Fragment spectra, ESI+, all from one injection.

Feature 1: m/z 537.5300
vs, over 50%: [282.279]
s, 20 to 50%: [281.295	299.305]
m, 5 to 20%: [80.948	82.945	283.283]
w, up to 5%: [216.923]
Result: Unknown. Observed at 489 s.

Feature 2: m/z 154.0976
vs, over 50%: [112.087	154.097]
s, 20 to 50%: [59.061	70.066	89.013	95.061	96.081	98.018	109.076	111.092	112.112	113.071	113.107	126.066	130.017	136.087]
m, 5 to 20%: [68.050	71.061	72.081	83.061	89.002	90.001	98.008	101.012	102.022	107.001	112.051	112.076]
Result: Ion formula C7H12N3O+; adduct and structure open. (p = 0.94). Observed at 490 s.
Peak assignments: 154.097 precursor | 136.087 C7H10N3+ (loss of H2O) | 126.066 C5H8N3O+ (loss of C2H4) | 113.071 C5H9N2O+ (loss of C2H3N) | 112.087 C5H10N3+ (loss of C2H2O) | 112.076 C6H10NO+ (loss of CH2N2) | 112.051 C4H6N3O+ (loss of C3H6) | 111.092 C6H11N2+ (loss of HNCO) | 109.076 C6H9N2+ (loss of CH3NO) | 96.081 C6H10N+ (loss of CH2N2O) | 95.061 C5H7N2+ (loss of C2H5NO) | 83.061 C4H7N2+ (loss of C3H5NO) | 72.081 C4H10N+ (loss of C3H2N2O) | 71.061 C3H7N2+ (loss of C4H5NO) | 70.066 C4H8N+ (loss of C3H4N2O) | 68.050 C4H6N+ (loss of C3H6N2O) | 59.061 C2H7N2+ (loss of C5H5NO)

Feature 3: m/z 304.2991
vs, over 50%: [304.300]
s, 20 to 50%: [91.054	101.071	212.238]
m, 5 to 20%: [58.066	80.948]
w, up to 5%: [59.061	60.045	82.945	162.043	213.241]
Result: [M]+ of C21H38N: Benzododecinium, CCCCCCCCCCCC[N+](C)(C)Cc1ccccc1, or an isomer much like it. Likely class: Benzene and substituted derivatives. (p = 0.94). Observed at 491 s.
Peak assignments: 304.300 precursor | 212.238 C14H30N+ (loss of C7H8) | 91.054 C7H7+ | 58.066 C3H8N+
Structure candidates for C21H38N [M]+, most likely first: 0.47 Benzododecinium, CCCCCCCCCCCC[N+](C)(C)Cc1ccccc1 | 0.53 something else

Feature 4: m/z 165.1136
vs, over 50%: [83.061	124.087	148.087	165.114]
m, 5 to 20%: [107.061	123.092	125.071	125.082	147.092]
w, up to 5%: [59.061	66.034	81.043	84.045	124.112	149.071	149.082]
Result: Ion formula C8H13N4+; adduct and structure open. (p = 1.00). Observed at 492 s.
Peak assignments: 165.114 precursor | 149.082 C7H9N4+ (loss of CH4) | 148.087 C8H10N3+ (loss of NH3) | 125.082 C5H9N4+ (loss of C3H4) | 124.087 C6H10N3+ (loss of C2H3N) | 123.092 C7H11N2+ (loss of CH2N2) | 107.061 C6H7N2+ (loss of C2H6N2) | 83.061 C4H7N2+ (loss of C4H6N2) | 66.034 C4H4N+ (loss of C4H9N3) | 59.061 C2H7N2+ (loss of C6H6N2)

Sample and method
Source given for the study: environmental samples
Acquired on: Q Exactive
Preparation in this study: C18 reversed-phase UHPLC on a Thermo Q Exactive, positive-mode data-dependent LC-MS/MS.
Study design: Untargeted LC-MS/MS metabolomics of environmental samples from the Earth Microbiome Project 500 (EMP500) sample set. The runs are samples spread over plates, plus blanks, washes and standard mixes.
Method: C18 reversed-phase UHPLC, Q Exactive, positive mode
Study: EMP 500 Metabolomics
Accession: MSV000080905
